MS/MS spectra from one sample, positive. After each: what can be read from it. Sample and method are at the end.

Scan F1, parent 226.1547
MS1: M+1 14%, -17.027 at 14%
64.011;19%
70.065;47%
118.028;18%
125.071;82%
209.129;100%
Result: The ion is C11H20N3O2+. (p = 0.93). Retention time: 1049 s. CE 50.
Peak formulas, by exact mass: 70.065 C4H8N+; 118.028 C7H4NO+; 125.071 C6H9N2O+; 209.129 C11H17N2O2+ (NH3 lost)

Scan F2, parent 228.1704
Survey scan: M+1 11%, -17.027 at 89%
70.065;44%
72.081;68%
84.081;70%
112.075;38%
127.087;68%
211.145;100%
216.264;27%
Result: The ion is C11H22N3O2+. (p = 0.97). Retention time: 1049 s. CE 50.
Peak formulas, by exact mass: 70.065 C4H8N+; 72.081 C4H10N+; 84.081 C5H10N+; 112.075 C6H10NO+; 127.087 C6H11N2O+; 211.145 C11H19N2O2+ (NH3 lost)

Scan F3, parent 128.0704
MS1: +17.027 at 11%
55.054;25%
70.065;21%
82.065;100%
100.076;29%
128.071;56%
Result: The ion is C6H10NO2+. (p = 1.00). Retention time: 1050 s. CE 50.
Peak formulas, by exact mass: 55.054 C4H7+ (C2H3NO2 lost); 70.065 C4H8N+ (C2H2O2 lost); 82.065 C5H8N+ (CH2O2 lost); 100.076 C5H10NO+ (CO lost); 128.071 C6H10NO2+ precursor
Candidates, with the chance of each: O=C(O)C1=NCCCC1 as [M+H]+ (31%); Isoguvacine, O=C(O)C1=CCNCC1 as [M+H]+ (7%); O=C(O)C1CCC(O)CN1 as [M+H-H2O]+ (4%); 4-Methylene-proline, C=C1CNC(C(=O)O)C1 as [M+H]+ (4%); not listed (54%)

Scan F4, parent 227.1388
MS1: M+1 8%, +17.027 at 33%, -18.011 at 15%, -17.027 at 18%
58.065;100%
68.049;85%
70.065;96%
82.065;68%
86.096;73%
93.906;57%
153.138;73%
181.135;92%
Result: Ion C11H19N2O3+, likely [M+H]+ of C11H18N2O3; structure open. (p = 0.97). Retention time: 1050 s. CE 50.
Peak formulas, by exact mass: 58.065 C3H8N+; 68.049 C4H6N+; 70.065 C4H8N+; 82.065 C5H8N+; 86.096 C5H12N+; 153.138 C9H17N2+ (C2H2O3 lost)
Candidates for C11H18N2O3 [M+H]+, with the chance of each: cyclo(L-Leu-L-4-Hyp), CC(C)CC1NC(=O)C2CC(O)CN2C1=O (12%); CC(C)CC1NC(=O)C2C(O)CCN2C1=O (10%); CCC(C)C1NC(=O)C2C(O)CCN2C1=O (7%); CCC(C)C1NC(=O)C2CCC(O)N2C1=O (4%); Staphyloamide A, CCC(C)C1NC(=O)C2(O)CCCN2C1=O (4%); not listed (63%)

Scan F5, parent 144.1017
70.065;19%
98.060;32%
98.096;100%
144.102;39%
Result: The ion is C7H14NO2+. (p = 1.00). Retention time: 1050 s. CE 50.
Peak formulas, by exact mass: 70.065 C4H8N+ (C3H6O2 lost); 98.060 C5H8NO+ (C2H6O lost); 98.096 C6H12N+ (CH2O2 lost); 144.102 C7H14NO2+ precursor

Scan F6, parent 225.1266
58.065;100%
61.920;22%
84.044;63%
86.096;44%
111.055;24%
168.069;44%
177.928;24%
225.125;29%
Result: The ion is C8H21N2O3S+. (p = 1.00). Retention time: 1050 s. CE 50.
Peak formulas, by exact mass: 58.065 C3H8N+; 84.044 C4H6NO+; 86.096 C5H12N+; 111.055 C5H7N2O+; 168.069 C5H14NO3S+ (C3H7N lost); 225.125 C8H21N2O3S+ precursor
Candidates for C8H21N2O3S [M]+, with the chance of each: 3-aminopropyl-dimethyl-(3-sulfopropyl)azanium, C[N+](C)(CCCN)CCCS(=O)(=O)O (30%); not listed (70%)

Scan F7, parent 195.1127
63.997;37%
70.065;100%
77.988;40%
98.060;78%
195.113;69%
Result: The ion is C10H15N2O2+. (p = 0.98). Retention time: 1050 s. CE 50.
Peak formulas, by exact mass: 70.065 C4H8N+; 98.060 C5H8NO+ (C5H7NO lost); 195.113 C10H15N2O2+ precursor

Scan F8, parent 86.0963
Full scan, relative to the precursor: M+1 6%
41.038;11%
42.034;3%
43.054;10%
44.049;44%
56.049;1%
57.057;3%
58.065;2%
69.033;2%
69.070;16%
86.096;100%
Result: The ion is C5H12N+. (p = 1.00). Retention time: 1051 s. CE 50.
Peak formulas, by exact mass: 41.038 C3H5+ (C2H7N lost); 42.034 C2H4N+ (C3H8 lost); 43.054 C3H7+ (C2H5N lost); 44.049 C2H6N+ (C3H6 lost); 69.070 C5H9+ (NH3 lost); 86.096 C5H12N+ precursor

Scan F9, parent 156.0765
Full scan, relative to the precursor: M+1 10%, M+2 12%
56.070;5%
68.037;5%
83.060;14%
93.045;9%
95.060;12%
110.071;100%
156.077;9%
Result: The ion is C6H10N3O2+. Likely class: Carboxylic acids and derivatives. (p = 1.00). Retention time: 1051 s. CE 50.
Peak formulas, by exact mass: 83.060 C4H7N2+ (C2H3NO2 lost); 93.045 C5H5N2+ (CH5NO2 lost); 95.060 C5H7N2+ (CH3NO2 lost); 110.071 C5H8N3+ (CH2O2 lost); 156.077 C6H10N3O2+ precursor

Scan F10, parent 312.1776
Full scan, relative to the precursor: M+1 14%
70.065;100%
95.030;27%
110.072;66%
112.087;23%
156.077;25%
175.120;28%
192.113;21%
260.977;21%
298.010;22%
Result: Ion C12H22N7O3+, likely [M+H]+ of C12H21N7O3; structure open. (p = 0.93). Retention time: 1051 s. CE 50.
Peak formulas, by exact mass: 70.065 C4H8N+; 110.072 C5H8N3+; 112.087 C5H10N3+; 156.077 C6H10N3O2+; 192.113 C10H14N3O+
Candidates for C12H21N7O3 [M+H]+, with the chance of each: histidylarginine, NC(N)=NCCCC(NC(=O)C(N)Cc1cnc[nH]1)C(=O)O (20%); arginylhistidine, N=C(N)NCCCC(N)C(=O)NC(Cc1cnc[nH]1)C(=O)O (15%); NC(N)=NCCCC(N)C(=O)n1cnc(CC(N)C(=O)O)c1 (4%); not listed (61%)

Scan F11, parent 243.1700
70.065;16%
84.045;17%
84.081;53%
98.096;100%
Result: The ion is C12H23N2O3+. (p = 0.99). Retention time: 1051 s. CE 50.
Peak formulas, by exact mass: 70.065 C4H8N+; 84.045 C4H6NO+; 84.081 C5H10N+; 98.096 C6H12N+

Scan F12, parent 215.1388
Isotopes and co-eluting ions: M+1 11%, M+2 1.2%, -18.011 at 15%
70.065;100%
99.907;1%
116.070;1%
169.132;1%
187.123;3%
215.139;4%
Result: Ion C10H19N2O3+, likely [M+H]+ of C10H18N2O3; structure open. (p = 0.99). Retention time: 1051 s. CE 50.
Peak formulas, by exact mass: 70.065 C4H8N+; 215.139 C10H19N2O3+ precursor
Candidates for C10H18N2O3 [M+H]+, with the chance of each: H-Pro-Val-OH, CC(C)C(NC(=O)C1CCCN1)C(=O)O (12%); not listed (88%)

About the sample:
Organism: Escherichia coli
MS platform: Thermo Orbitrap Exploris 240
Sample: dose: 4x MIC; material: culture supernatant; strain: clinical isolate; time: 4 h
Title: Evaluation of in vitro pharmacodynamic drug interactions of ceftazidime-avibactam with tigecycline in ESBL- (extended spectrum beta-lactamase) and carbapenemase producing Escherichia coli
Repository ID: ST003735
